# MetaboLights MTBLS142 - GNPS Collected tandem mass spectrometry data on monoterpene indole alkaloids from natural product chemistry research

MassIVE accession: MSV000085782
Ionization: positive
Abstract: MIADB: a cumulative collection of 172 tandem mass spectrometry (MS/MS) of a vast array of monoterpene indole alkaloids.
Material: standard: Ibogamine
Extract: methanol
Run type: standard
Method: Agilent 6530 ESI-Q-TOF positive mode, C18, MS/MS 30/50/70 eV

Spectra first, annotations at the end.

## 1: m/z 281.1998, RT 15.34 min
(107.0748,21.8), (115.0545,10.5) C9H7+
(117.0658,20.9), (121.0905,16.2)
(122.0962,69.5) C8H12N+, (128.0595,12.1)
(129.0692,13.3) C10H9+, (130.0659,31.6) C9H8N+
(143.0733,43.0), (144.0806,100.0) C10H10N+
(145.0844,14.0), (154.0658,10.0) C11H8N+
(156.0809,15.0) C11H10N+, (158.0963,14.7) C11H12N+
(167.0738,20.6), (168.0809,27.0) C12H10N+
(169.0843,10.2), (180.0813,18.9) C13H10N+
(181.0878,11.8), (182.0957,14.2) C13H12N+ (C6H13N lost)
(194.0967,18.9) C14H12N+ (C5H13N lost), (208.1123,11.7) C15H14N+ (C4H11N lost)
## 2: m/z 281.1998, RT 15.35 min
(103.0547,22.5) C8H7+, (106.0659,34.2) C7H8N+
(107.0734,39.6), (115.0546,66.4) C9H7+
(116.0586,21.2), (117.0615,55.5)
(121.0888,19.7), (127.0545,37.3) C10H7+
(128.0591,63.6), (129.0674,26.8)
(130.0660,63.9) C9H8N+, (143.0729,93.2)
(144.0802,48.4) C10H10N+, (154.0657,43.5) C11H8N+
(155.0719,17.9), (156.0805,21.4) C11H10N+
(167.0730,100.0), (168.0799,49.2) C12H10N+
(180.0815,47.9) C13H10N+, (181.0863,16.7)
(193.0887,22.1), (194.0959,21.3) C14H12N+ (C5H13N lost)
## 3: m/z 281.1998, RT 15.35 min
(121.1004,5.4) C9H13+, (122.0966,37.0) C8H12N+
(123.1007,4.0), (124.1123,6.9) C8H14N+
(130.0655,3.5) C9H8N+ indolylmethyl (quinolinium), (132.0810,2.5) C9H10N+
(144.0808,28.9) C10H10N+, (145.0849,4.0)
(150.1281,4.2) C10H16N+, (156.0809,2.5) C11H10N+
(158.0968,5.9) C11H12N+, (168.0810,2.3) C12H10N+
(170.0966,3.2) C12H12N+, (182.0967,2.9) C13H12N+ (C6H13N lost)
(194.0967,2.7) C14H12N+ (C5H13N lost), (196.1115,2.1) C14H14N+ (C5H11N lost)
(208.1125,2.2) C15H14N+ (C4H11N lost), (210.1270,2.4) C15H16N+ (C4H9N lost)
(238.1597,2.6) C17H20N+ (C2H5N lost), (252.1750,3.6) C18H22N+ (CH3N lost)
(264.1755,3.4) C19H22N+ (NH3 lost), (281.2023,100.0) C19H25N2+ precursor

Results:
1 (281.1998): Ion C19H25N2+, likely [M+H]+ of C19H24N2; structure open.
2 (281.1998): Ion C19H25N2+, likely [M+H]+ of C19H24N2; structure open.
3 (281.1998): Level 2: Ibogamine | C19H24N2 | [M+H]+ | c12c([nH]c3ccccc13)C1CC3CC(CC)C1N(CC2)C3. Class: Ibogan-type alkaloids.
